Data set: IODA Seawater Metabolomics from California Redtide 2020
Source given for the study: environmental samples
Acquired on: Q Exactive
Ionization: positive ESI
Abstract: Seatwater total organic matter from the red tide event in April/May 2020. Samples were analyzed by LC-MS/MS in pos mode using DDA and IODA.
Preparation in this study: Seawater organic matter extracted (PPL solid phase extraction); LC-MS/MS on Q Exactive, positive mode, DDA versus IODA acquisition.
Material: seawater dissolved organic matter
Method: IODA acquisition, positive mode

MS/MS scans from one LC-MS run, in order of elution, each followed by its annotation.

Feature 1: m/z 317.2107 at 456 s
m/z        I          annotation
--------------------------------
81.0704    53.7       C6H9+
91.0547    53.5       C7H7+
93.0703    63.6       C7H9+
95.0858    49.7       C7H11+
97.0651    36.7       C6H9O+
105.0702   57.3       C8H9+
107.0862   52.9       C8H11+
117.0702   39.0       C9H9+
119.0860   55.7       C9H11+
129.0702   48.5       C10H9+
131.0857   54.0
133.1013   39.5
143.0853   61.4       C11H11+
145.1012   62.1
157.1011   38.4       C12H13+
159.1168   37.9       C12H15+
169.1010   49.8       C13H13+
171.1168   46.3       C13H15+
183.1173   45.3       C14H15+
299.1646   41.4
299.2010   79.3       C20H27O2+ loss of H2O
317.2116   100.0      precursor
Result: The ion is C20H29O3+. (p = 1.00)

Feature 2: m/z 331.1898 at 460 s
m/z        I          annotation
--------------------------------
79.0549    10.5       C6H7+
81.0706    14.3       C6H9+
91.0547    11.1       C7H7+
93.0705    14.7       C7H9+
95.0496    10.2       C6H7O+
95.0860    11.5       C7H11+
105.0704   16.3       C8H9+
107.0859   21.1       C8H11+
109.0652   14.9       C7H9O+
119.0858   18.8       C9H11+
121.0652   18.1       C8H9O+
121.1014   13.9
133.1013   10.4
135.0808   10.4
145.1013   12.0
147.0793   12.3
151.0754   14.9       C9H11O2+
157.1016   10.8       C12H13+
171.1171   11.2       C13H15+
285.1855   11.5
313.1797   27.8
331.1891   100.0      precursor
Result: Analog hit: 4-Androsten-11beta-ol-3,17-dione | CC12CC(O)C3C(CCC4=CC(=O)CCC43C)C1CCC2=O | [M+H]+ | delta +27.9949 | +CO. That gives C20H26O4 ([M+H]+). Treat the relationship as a lead only.

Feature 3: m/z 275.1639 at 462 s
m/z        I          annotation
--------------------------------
93.0701    2.7        C7H9+
95.0495    3.1        C6H7O+
95.0858    3.1        C7H11+
105.0701   2.9        C8H9+
107.0857   2.8        C8H11+
119.0859   4.1        C9H11+
123.0443   3.9        C7H7O2+
133.1012   3.1
143.0852   2.7        C11H11+
145.1009   3.3
159.0802   2.8        C11H11O+
161.0958   3.8        C11H13O+
173.0962   3.7        C12H13O+
201.0907   6.2        C13H13O2+ loss of C4H10O
210.9506   2.9
215.1431   13.3       C15H19O+ loss of C2H4O2
219.1013   4.9        C13H15O3+ loss of C4H8
229.1587   2.8        C16H21O+ loss of CH2O2
239.1427   2.5        C17H19O+ loss of 2 H2O
257.1179   2.9
257.1531   7.1        C17H21O2+ loss of H2O
275.1638   100.0      precursor
Result: The ion is C17H23O3+. (p = 0.99)
